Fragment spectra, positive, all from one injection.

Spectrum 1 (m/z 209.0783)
++++ (>70%): m/z 209.0785 [precursor]
+ (<10%): m/z 191.0678; 167.1064; 163.1127; 163.0730 [C8H12NaO2+]; 153.0911; 151.0753 [C9H11O2+]; 149.0597 [C9H9O2+]; 146.8352; 135.0809 [C9H11O+]; 123.0806 [C8H11O+]; 113.0599 [C6H9O2+]; 107.0857 [C8H11+]; 84.9603
Interpretation: Composition C9H14NaO4+; not identified further. Possibly formed in the source.

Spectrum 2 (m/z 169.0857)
++++ (>70%): m/z 109.0652 [C7H9O+]
+++ (30-70%): m/z 123.0807 [C8H11O+]; 81.0706 [C6H9+]
++ (10-30%): m/z 169.0862 [precursor]; 127.0756 [C7H11O2+]; 111.0445 [C6H7O2+]
+ (<10%): m/z 159.0134; 151.0754 [C9H11O2+]; 130.9821; 116.9664; 95.0861 [C7H11+]; 84.9604; 79.0549 [C6H7+]; 56.9656
Interpretation: C9H13O3+; most likely C9H12O3 as [M+H]+. No structure assigned.
Candidates for C9H12O3 [M+H]+, with the chance of each: 3-methyl-2-(3-oxobutyl)-2H-furan-5-one, CC(=O)CCC1OC(=O)C=C1C 0.18 | 3,5-dimethyl-5-(2-oxopropyl)furan-2-one, CC(=O)CC1(C)C=C(C)C(=O)O1 0.14 | CC(=O)CCC1=C(C)COC1=O (in silico) 0.07 | CC(=O)CC1OC(=O)C(C)=C1C (in silico) 0.03 | not listed 0.58

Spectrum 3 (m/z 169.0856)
++++ (>70%): m/z 109.0652 [C7H9O+]
+++ (30-70%): m/z 123.0808 [C8H11O+]; 81.0706 [C6H9+]
++ (10-30%): m/z 169.0860 [precursor]; 127.0757 [C7H11O2+]; 111.0445 [C6H7O2+]; 84.9604
+ (<10%): m/z 159.0134; 151.0755 [C9H11O2+]; 144.9978; 130.9821; 79.0549 [C6H7+]; 69.0343 [C4H5O+]; 56.9656
Interpretation: C9H13O3+; most likely C9H12O3 as [M+H]+. No structure assigned.
Candidates for C9H12O3 [M+H]+, with the chance of each: 3-methyl-2-(3-oxobutyl)-2H-furan-5-one, CC(=O)CCC1OC(=O)C=C1C 0.18 | 3,5-dimethyl-5-(2-oxopropyl)furan-2-one, CC(=O)CC1(C)C=C(C)C(=O)O1 0.14 | CC(=O)CCC1=C(C)COC1=O (in silico) 0.07 | CC(=O)CC1OC(=O)C(C)=C1C (in silico) 0.03 | not listed 0.58

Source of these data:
Instrument: Q Exactive
Preparation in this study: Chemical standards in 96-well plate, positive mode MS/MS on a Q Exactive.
Method: positive mode, Q Exactive
Run type: standard
Dataset: MSMS-Chooser - GNPS00003
